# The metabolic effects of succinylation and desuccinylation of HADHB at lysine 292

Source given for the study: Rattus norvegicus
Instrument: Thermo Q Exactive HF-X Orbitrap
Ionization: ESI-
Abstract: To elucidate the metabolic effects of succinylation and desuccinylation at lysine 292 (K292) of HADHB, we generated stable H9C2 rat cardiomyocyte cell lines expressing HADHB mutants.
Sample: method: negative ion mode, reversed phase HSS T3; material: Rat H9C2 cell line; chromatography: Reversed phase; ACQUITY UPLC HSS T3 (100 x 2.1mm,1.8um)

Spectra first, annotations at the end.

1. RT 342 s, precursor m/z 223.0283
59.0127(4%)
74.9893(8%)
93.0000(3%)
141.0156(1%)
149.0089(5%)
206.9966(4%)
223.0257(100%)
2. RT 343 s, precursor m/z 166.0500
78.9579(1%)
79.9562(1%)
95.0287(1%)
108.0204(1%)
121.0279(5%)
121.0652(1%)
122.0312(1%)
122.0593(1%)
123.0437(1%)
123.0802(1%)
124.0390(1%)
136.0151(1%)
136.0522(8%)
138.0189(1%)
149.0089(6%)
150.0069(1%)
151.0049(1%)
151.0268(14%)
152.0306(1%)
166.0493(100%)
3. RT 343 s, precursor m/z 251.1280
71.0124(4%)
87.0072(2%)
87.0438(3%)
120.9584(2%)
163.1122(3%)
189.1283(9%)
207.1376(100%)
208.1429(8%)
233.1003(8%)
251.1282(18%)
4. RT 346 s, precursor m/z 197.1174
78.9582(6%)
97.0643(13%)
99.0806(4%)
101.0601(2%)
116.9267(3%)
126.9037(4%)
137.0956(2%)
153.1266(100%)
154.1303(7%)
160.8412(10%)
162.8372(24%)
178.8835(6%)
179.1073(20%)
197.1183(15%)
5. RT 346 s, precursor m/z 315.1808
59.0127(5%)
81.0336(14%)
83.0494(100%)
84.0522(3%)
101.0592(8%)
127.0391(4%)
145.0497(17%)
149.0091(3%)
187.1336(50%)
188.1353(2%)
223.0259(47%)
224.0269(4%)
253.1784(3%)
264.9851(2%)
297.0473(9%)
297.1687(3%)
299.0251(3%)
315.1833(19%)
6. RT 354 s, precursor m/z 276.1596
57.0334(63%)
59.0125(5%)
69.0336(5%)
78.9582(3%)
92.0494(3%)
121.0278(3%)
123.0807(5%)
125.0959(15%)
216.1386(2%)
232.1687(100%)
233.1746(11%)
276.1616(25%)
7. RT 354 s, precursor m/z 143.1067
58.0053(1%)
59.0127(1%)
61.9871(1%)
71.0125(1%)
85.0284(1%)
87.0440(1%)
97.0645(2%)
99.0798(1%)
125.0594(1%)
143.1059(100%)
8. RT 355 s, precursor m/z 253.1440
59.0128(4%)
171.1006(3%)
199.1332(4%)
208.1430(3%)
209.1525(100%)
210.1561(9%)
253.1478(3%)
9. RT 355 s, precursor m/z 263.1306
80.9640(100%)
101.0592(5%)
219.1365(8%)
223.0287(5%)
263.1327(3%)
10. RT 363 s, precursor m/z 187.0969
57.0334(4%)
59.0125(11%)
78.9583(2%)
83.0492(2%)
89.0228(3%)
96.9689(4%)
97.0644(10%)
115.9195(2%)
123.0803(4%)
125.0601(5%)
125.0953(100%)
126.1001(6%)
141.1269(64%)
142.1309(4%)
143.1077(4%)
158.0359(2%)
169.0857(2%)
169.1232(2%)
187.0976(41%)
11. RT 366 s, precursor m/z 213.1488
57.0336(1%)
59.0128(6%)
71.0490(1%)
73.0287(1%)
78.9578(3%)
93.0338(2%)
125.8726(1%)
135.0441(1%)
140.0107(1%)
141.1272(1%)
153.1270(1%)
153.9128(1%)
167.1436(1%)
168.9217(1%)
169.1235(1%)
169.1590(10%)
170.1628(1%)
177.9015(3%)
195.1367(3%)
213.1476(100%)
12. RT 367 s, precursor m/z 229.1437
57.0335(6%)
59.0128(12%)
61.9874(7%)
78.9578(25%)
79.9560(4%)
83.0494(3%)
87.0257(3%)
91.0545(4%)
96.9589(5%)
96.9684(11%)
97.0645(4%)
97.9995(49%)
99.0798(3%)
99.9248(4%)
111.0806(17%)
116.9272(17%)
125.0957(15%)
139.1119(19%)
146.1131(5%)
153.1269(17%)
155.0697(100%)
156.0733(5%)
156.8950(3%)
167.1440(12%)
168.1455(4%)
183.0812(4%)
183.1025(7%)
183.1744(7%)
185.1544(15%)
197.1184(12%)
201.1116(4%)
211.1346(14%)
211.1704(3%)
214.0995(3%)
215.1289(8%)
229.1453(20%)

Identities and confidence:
1 (223.0283): Formula only (level 4): ion C8H7N4O2S-; adduct uncertain.
Peak assignments: 59.0127 C2H3O2- loss of C6H4N4S; 74.9893 C2H3OS- loss of C6H4N4O; 223.0257 precursor
2 (166.0500): Likely formula C8H9NO3 ([M-H]-, ion C8H8NO3-). Likely class: Phenols.
Chance of each structure for C8H9NO3 [M-H]-: 4-ethyl-2-nitrophenol, CCc1ccc(O)c([N+](=O)[O-])c1, p=0.15; other, p=0.85
Peak assignments: 121.0279 C7H5O2- loss of CH3NO; 122.0593 C7H8NO- loss of CO2; 123.0437 C7H7O2- loss of HNCO; 124.0390 C6H6NO2- loss of C2H2O; 138.0189 C6H4NO3- loss of C2H4; 151.0268 C7H5NO3-•; 166.0493 precursor
3 (251.1280): Likely formula C14H20O4 ([M-H]-, ion C14H19O4-).
Peak assignments: 71.0124 C3H3O2- loss of C11H16O2; 207.1376 C13H19O2- loss of CO2; 251.1282 precursor
4 (197.1174): Composition C11H17O3-; not identified further.
Peak assignments: 97.0643 C6H9O- loss of C5H8O2; 99.0806 C6H11O- loss of C5H6O2; 153.1266 C10H17O- loss of CO2; 197.1183 precursor
5 (315.1808): Likely formula C16H28O6 ([M-H]-, ion C16H27O6-).
Peak assignments: 59.0127 C2H3O2-; 81.0336 C5H5O-; 83.0494 C5H7O-; 101.0592 C5H9O2-; 127.0391 C6H7O3- loss of C10H20O3; 145.0497 C6H9O4- loss of C10H18O2
6 (276.1596): Likely formula C16H23NO3 ([M-H]-, ion C16H22NO3-).
Chance of each structure for C16H23NO3 [M-H]-: Lycojapodine A, CC1CC2CC(=O)OC3(C1)N1CCCC(=O)C23CCC1, p=0.10; other, p=0.90
Peak assignments: 57.0334 C3H5O-; 59.0125 C2H3O2-; 69.0336 C4H5O-; 123.0807 C8H11O- loss of C8H11NO2; 125.0959 C8H13O- loss of C8H9NO2; 232.1687 C15H22NO- loss of CO2
7 (143.1067): Composition C8H15O2-; not identified further.
Peak assignments: 59.0127 C2H3O2- loss of C6H12; 71.0125 C3H3O2- loss of C5H12; 85.0284 C4H5O2- loss of C4H10; 87.0440 C4H7O2- loss of C4H8; 97.0645 C6H9O- loss of C2H6O; 99.0798 C6H11O- loss of C2H4O; 143.1059 precursor
8 (253.1440): Composition C14H21O4-; not identified further.
Peak assignments: 209.1525 C13H21O2- loss of CO2
9 (263.1306): Composition C12H23O4S-; not identified further. Likely class: Organic sulfonic acids and derivatives.
Peak assignments: 80.9640 HO3S- loss of C12H22O; 101.0592 C5H9O2- loss of C7H14O2S
10 (187.0969): Composition C9H15O4-; not identified further.
Peak assignments: 59.0125 C2H3O2- loss of C7H12O2; 97.0644 C6H9O- loss of C3H6O3; 123.0803 C8H11O- loss of CH2O2 + H2O; 125.0601 C7H9O2- loss of C2H6O2; 125.0953 C8H13O- loss of CH2O3; 187.0976 precursor
11 (213.1488): Composition C12H21O3-; not identified further.
Peak assignments: 57.0336 C3H5O- loss of C9H16O2; 59.0128 C2H3O2- loss of C10H18O; 71.0490 C4H7O- loss of C8H14O2; 73.0287 C3H5O2- loss of C9H16O; 93.0338 C6H5O- loss of C6H16O2; 141.1272 C9H17O- loss of C3H4O2; 153.1270 C10H17O- loss of C2H4O2; 167.1436 C11H19O- loss of CH2O2; 169.1590 C11H21O- loss of CO2; 195.1367 C12H19O2- loss of H2O; 213.1476 precursor
12 (229.1437): Likely formula C12H22O4 ([M-H]-, ion C12H21O4-).
Chance of each structure for C12H22O4 [M-H]-: Dibutyl succinate, CCCCOC(=O)CCC(=O)OCCCC, p=0.06; 3-butan-2-yloxycarbonylheptanoic acid, CCCCC(CC(=O)O)C(=O)OC(C)CC, p=0.05; 2-(2-butan-2-yloxy-2-oxoethyl)hexanoic acid, CCCCC(CC(=O)OC(C)CC)C(=O)O, p=0.05; other, p=0.84
Peak assignments: 57.0335 C3H5O- loss of C9H16O3; 59.0128 C2H3O2- loss of C10H18O2; 97.0645 C6H9O- loss of C6H12O3; 97.9995 C4H2O3-•; 111.0806 C7H11O- loss of C5H10O3; 125.0957 C8H13O- loss of C4H8O3; 139.1119 C9H15O- loss of C3H6O3; 153.1269 C10H17O- loss of C2H4O3; 155.0697 C8H11O3- loss of C4H10O
